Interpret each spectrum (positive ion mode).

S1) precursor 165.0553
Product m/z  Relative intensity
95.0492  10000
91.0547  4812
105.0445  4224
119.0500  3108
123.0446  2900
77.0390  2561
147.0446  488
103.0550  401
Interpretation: Composition C9H9O3+; not identified further. Retention time: 38 s.
Peak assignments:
  77.0390 C6H5+ (C3H4O3 lost)
  91.0547 C7H7+ (C2H2O3 lost)
  95.0492 C6H7O+ (C3H2O2 lost)
  103.0550 C8H7+ (CH2O3 lost)
  119.0500 C8H7O+ (CH2O2 lost)
  123.0446 C7H7O2+ (C2H2O lost)
  147.0446 C9H7O2+ (H2O lost)

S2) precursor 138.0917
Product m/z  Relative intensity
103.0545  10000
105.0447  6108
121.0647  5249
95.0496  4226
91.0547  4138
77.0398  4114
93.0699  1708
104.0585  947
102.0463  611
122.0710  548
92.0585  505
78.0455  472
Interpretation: Composition C8H12NO+; not identified further. Likely class: Benzene and substituted derivatives. Retention time: 41 s.
Peak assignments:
  91.0547 C7H7+ (CH5NO lost)
  93.0699 C7H9+ (CH3NO lost)
  95.0496 C6H7O+ (C2H5N lost)
  103.0545 C8H7+ (H2O + NH3 lost)
  121.0647 C8H9O+ (NH3 lost)

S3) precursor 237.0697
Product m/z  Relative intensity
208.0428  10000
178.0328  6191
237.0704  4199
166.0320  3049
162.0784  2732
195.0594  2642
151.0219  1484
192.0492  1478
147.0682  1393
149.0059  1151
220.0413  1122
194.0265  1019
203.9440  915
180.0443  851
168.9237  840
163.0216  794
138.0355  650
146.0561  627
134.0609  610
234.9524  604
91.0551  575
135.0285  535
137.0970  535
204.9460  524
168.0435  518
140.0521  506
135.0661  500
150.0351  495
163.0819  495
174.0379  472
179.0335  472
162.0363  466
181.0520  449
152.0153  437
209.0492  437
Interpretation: Likely formula C11H12N2O2S ([M+H]+, ion C11H13N2O2S+). Retention time: 52 s.
Peak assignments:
  91.0551 C7H7+ (C4H6N2O2S lost)
  134.0609 C8H8NO+ (C3H5NOS lost)
  137.0970 C9H13O+ (C2N2OS lost)
  147.0682 C9H9NO+•
  149.0059 C8H5OS+ (C3H8N2O lost)
  151.0219 C8H7OS+ (C3H6N2O lost)
  162.0784 C9H10N2O+•
  163.0216 C9H7OS+ (C2H6N2O lost)
  166.0320 C8H8NOS+ (C3H5NO lost)
  174.0379 C10H8NS+ (CH5NO2 lost)
  178.0328 C9H8NOS+ (C2H5NO lost)
  194.0265 C9H8NO2S+ (C2H5N lost)
  195.0594 C9H11N2OS+ (C2H2O lost)
  208.0428 C10H10NO2S+ (CH3N lost)
  237.0704 C11H13N2O2S+ precursor

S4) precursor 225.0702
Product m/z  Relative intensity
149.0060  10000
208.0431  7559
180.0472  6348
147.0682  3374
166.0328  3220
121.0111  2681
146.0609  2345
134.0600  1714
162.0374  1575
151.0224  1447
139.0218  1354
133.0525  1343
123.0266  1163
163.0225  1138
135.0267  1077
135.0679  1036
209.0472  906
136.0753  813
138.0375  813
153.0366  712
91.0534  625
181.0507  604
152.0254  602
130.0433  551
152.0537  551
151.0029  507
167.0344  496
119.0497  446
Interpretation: Likely formula C10H12N2O2S ([M+H]+, ion C10H13N2O2S+). Retention time: 94 s.
Peak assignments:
  91.0534 C7H7+ (C3H6N2O2S lost)
  119.0497 C8H7O+ (C2H6N2OS lost)
  121.0111 C7H5S+ (C3H8N2O2 lost)
  123.0266 C7H7S+ (C3H6N2O2 lost)
  133.0525 C8H7NO+•
  134.0600 C8H8NO+ (C2H5NOS lost)
  135.0267 C8H7S+ (C2H6N2O2 lost)
  135.0679 C8H9NO+•
  136.0753 C8H10NO+ (C2H3NOS lost)
  138.0375 C7H8NS+ (C3H5NO2 lost)
  139.0218 C7H7OS+ (C3H6N2O lost)
  146.0609 C9H8NO+ (CH5NOS lost)
  147.0682 C9H9NO+•
  149.0060 C8H5OS+ (C2H8N2O lost)
  151.0224 C8H7OS+ (C2H6N2O lost)
  152.0537 C8H10NS+ (C2H3NO2 lost)
  153.0366 C8H9OS+ (C2H4N2O lost)
  162.0374 C9H8NS+ (CH5NO2 lost)
  163.0225 C9H7OS+ (CH6N2O lost)
  166.0328 C8H8NOS+ (C2H5NO lost)
  180.0472 C9H10NOS+ (CH3NO lost)
  208.0431 C10H10NO2S+ (NH3 lost)
Possible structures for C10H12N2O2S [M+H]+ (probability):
  NCCc1cc(O)c2c(c1)SCC(=O)N2 (in silico) (0.06)
  NCCc1cc(O)c2c(c1)SC(=O)CN2 (in silico) (0.04)
  NCCc1ccc(O)c2c1SC(C=O)N2 (0.03)
  NCCc1ccc(O)c2c1SCC(=O)N2 (in silico) (0.03)
  none of these (0.84)

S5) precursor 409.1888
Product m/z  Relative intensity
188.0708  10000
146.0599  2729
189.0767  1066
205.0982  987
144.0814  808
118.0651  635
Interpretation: Composition C22H25N4O4+; not identified further. Likely class: Indoles and derivatives. Retention time: 104 s.
Peak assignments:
  118.0651 C8H8N+
  146.0599 C9H8NO+
  188.0708 C11H10NO2+
  205.0982 C11H13N2O2+
Possible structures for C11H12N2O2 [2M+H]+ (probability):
  Tryptophan, NC(Cc1c[nH]c2ccccc12)C(=O)O (0.30)
  none of these (0.70)

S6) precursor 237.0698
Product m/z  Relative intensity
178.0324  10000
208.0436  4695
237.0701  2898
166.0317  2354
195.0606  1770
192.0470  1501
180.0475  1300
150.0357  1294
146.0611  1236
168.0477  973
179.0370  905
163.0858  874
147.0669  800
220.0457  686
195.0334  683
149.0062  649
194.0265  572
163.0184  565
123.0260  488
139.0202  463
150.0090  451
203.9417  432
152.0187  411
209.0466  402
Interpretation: Likely formula C11H12N2O2S ([M+H]+, ion C11H13N2O2S+). Retention time: 124 s.
Peak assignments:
  123.0260 C7H7S+ (C4H6N2O2 lost)
  146.0611 C9H8NO+ (C2H5NOS lost)
  149.0062 C8H5OS+ (C3H8N2O lost)
  166.0317 C8H8NOS+ (C3H5NO lost)
  168.0477 C8H10NOS+ (C3H3NO lost)
  178.0324 C9H8NOS+ (C2H5NO lost)
  180.0475 C9H10NOS+ (C2H3NO lost)
  194.0265 C9H8NO2S+ (C2H5N lost)
  208.0436 C10H10NO2S+ (CH3N lost)
  237.0701 C11H13N2O2S+ precursor

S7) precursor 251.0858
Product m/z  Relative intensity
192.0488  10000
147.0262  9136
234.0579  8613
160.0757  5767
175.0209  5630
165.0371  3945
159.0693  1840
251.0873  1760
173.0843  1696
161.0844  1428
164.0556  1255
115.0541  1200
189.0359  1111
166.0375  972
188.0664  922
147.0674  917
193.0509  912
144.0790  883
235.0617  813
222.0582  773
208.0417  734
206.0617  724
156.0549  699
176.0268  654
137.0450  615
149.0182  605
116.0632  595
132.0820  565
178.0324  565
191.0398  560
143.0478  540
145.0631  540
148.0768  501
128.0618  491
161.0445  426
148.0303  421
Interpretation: Formula C12H14N2O2S ([M+H]+), rings plus double bonds: 7. No structure assigned. Retention time: 170 s.
Peak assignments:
  115.0541 C9H7+ (C3H8N2O2S lost)
  132.0820 C9H10N+ (C3H5NO2S lost)
  147.0262 C9H7S+ (C3H8N2O2 lost)
  148.0768 C9H10NO+ (C3H5NOS lost)
  160.0757 C10H10NO+ (C2H5NOS lost)
  161.0844 C10H11NO+•
  165.0371 C9H9OS+ (C3H6N2O lost)
  173.0843 C11H11NO+•
  175.0209 C10H7OS+ (C2H8N2O lost)
  178.0324 C9H8NOS+ (C3H7NO lost)
  192.0488 C10H10NOS+ (C2H5NO lost)
  222.0582 C11H12NO2S+ (CH3N lost)
  234.0579 C12H12NO2S+ (NH3 lost)
  251.0873 C12H15N2O2S+ precursor

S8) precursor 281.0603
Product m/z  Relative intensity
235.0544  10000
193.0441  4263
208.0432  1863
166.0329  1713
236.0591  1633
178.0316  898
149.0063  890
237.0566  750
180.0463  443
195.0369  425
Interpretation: Likely formula C12H12N2O4S ([M+H]+, ion C12H13N2O4S+). Retention time: 175 s.
Peak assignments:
  149.0063 C8H5OS+ (C4H8N2O3 lost)
  166.0329 C8H8NOS+ (C4H5NO3 lost)
  178.0316 C9H8NOS+ (C3H5NO3 lost)
  193.0441 C9H9N2OS+ (C3H4O3 lost)
  208.0432 C10H10NO2S+ (C2H3NO2 lost)
  235.0544 C11H11N2O2S+ (CH2O2 lost)

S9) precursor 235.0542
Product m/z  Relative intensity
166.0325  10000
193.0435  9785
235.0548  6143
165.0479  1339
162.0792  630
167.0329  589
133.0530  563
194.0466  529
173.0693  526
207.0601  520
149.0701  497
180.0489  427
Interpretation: Composition C11H11N2O2S+; not identified further. Retention time: 186 s.
Peak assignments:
  165.0479 C8H9N2S+ (C3H2O2 lost)
  166.0325 C8H8NOS+ (C3H3NO lost)
  180.0489 C9H10NOS+ (C2HNO lost)
  193.0435 C9H9N2OS+ (C2H2O lost)
  207.0601 C10H11N2OS+ (CO lost)
  235.0548 C11H11N2O2S+ precursor

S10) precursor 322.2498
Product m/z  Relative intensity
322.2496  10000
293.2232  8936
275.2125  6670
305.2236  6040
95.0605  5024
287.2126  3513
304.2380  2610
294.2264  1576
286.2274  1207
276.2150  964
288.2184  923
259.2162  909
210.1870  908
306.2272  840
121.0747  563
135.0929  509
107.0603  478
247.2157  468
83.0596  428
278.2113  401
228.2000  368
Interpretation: Likely formula C18H31N3O2 ([M+H]+, ion C18H32N3O2+). Retention time: 222 s.
Peak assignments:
  83.0596 C4H7N2+
  95.0605 C5H7N2+
  107.0603 C6H7N2+
  135.0929 C8H11N2+ (C10H21NO2 lost)
  259.2162 C17H27N2+ (CH5NO2 lost)
  275.2125 C17H27N2O+ (CH5NO lost)
  278.2113 C17H28NO2+ (CH4N2 lost)
  286.2274 C18H28N3+ (2 H2O lost)
  287.2126 C18H27N2O+ (H2O + NH3 lost)
  293.2232 C17H29N2O2+ (CH3N lost)
  304.2380 C18H30N3O+ (H2O lost)
  305.2236 C18H29N2O2+ (NH3 lost)
  322.2496 C18H32N3O2+ precursor
Possible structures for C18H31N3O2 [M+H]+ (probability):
  O=C(O)CCCCCCCCCCCC1NCCc2[nH]cnc21 (in silico) (0.16)
  none of these (0.84)

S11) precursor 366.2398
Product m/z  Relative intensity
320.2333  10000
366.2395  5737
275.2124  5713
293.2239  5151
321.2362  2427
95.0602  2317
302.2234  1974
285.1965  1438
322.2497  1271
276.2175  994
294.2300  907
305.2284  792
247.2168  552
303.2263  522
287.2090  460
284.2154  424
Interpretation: Likely formula C19H31N3O4 ([M+H]+, ion C19H32N3O4+). Likely class: Carboxylic acids and derivatives. Retention time: 230 s.
Peak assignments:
  95.0602 C5H7N2+
  247.2168 C16H27N2+ (C3H5NO4 lost)
  275.2124 C17H27N2O+ (C2H5NO3 lost)
  285.1965 C18H25N2O+ (CH7NO3 lost)
  293.2239 C17H29N2O2+ (C2H3NO2 lost)
  302.2234 C18H28N3O+ (CH2O2 + H2O lost)
  320.2333 C18H30N3O2+ (CH2O2 lost)
  322.2497 C18H32N3O2+ (CO2 lost)
  366.2395 C19H32N3O4+ precursor

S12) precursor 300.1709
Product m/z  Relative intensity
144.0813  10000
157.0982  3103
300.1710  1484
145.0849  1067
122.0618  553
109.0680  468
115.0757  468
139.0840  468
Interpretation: Likely formula C17H21N3O2 ([M+H]+, ion C17H22N3O2+). Retention time: 235 s.
Peak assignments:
  115.0757 C6H11O2+ (C11H11N3 lost)
  157.0982 C7H13N2O2+ (C10H9N lost)
  300.1710 C17H22N3O2+ precursor

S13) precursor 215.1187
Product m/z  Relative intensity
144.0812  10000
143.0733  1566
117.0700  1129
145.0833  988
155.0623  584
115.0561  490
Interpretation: Likely formula C13H14N2O ([M+H]+, ion C13H15N2O+). Likely class: Indoles and derivatives. Retention time: 266 s.
Peak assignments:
  117.0700 C9H9+ (C4H6N2O lost)
  143.0733 C10H9N+•
Possible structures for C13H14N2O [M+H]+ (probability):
  C3 1 N-Acyl Tryptamine, C=CC(=O)NCCc1c[nH]c2ccccc12 (0.13)
  none of these (0.87)

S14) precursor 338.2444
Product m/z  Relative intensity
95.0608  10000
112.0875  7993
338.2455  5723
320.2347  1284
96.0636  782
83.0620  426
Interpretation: Likely formula C18H31N3O3 ([M+H]+, ion C18H32N3O3+). Likely class: Fatty Acyls. Retention time: 270 s.
Peak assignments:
  95.0608 C5H7N2+
  112.0875 C5H10N3+
  320.2347 C18H30N3O2+ (H2O lost)
  338.2455 C18H32N3O3+ precursor
Possible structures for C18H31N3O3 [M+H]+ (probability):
  O=C(O)CCCCCCCCCCCC(=O)NCCc1cnc[nH]1 (in silico) (0.18)
  His-C12:0, CCCCCCCCCCCC(=O)NC(Cc1ncc[nH]1)C(=O)O (0.04)
  none of these (0.78)

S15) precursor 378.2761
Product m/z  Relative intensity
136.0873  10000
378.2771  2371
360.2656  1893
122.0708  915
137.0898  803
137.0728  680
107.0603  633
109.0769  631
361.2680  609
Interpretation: Formula only (level 4): C21H35N3O3, [M+H]+. Retention time: 273 s.
Peak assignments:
  107.0603 C6H7N2+
  109.0769 C6H9N2+
  122.0708 C6H8N3+
  136.0873 C7H10N3+
  360.2656 C21H34N3O2+ (H2O lost)
  378.2771 C21H36N3O3+ precursor

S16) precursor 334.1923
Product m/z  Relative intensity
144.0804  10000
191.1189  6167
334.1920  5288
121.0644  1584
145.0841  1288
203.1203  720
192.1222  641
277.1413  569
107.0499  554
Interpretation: Tentative composition C21H24N3O+. Retention time: 274 s.
Peak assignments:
  107.0499 C7H7O+
  121.0644 C8H9O+
  191.1189 C11H15N2O+ (C10H9N lost)
  334.1920 C21H24N3O+ precursor

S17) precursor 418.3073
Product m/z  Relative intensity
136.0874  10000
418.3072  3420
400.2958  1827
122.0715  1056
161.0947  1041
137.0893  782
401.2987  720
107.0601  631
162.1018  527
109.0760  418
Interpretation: Tentative composition C24H40N3O3+. Retention time: 307 s.
Peak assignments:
  107.0601 C6H7N2+
  109.0760 C6H9N2+
  122.0715 C6H8N3+
  136.0874 C7H10N3+
  161.0947 C9H11N3+•
  400.2958 C24H38N3O2+ (H2O lost)
  418.3072 C24H40N3O3+ precursor

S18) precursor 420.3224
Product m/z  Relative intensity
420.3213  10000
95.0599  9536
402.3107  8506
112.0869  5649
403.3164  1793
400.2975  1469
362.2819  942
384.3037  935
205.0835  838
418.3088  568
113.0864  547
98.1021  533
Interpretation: Likely formula C24H41N3O3 ([M+H]+, ion C24H42N3O3+). Retention time: 317 s.
Peak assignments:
  95.0599 C5H7N2+
  112.0869 C5H10N3+
  362.2819 C21H36N3O2+ (C3H6O lost)
  384.3037 C24H38N3O+ (2 H2O lost)
  402.3107 C24H40N3O2+ (H2O lost)
  420.3213 C24H42N3O3+ precursor

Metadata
Acquired on: maXis
Material: synthetic N-acyl amide mixture from C22:3 fatty acid
Method: LC-MS/MS positive mode, maXis Q-ToF
Run type: standard
Project: Synthetic mixtures of acyl amides
Repository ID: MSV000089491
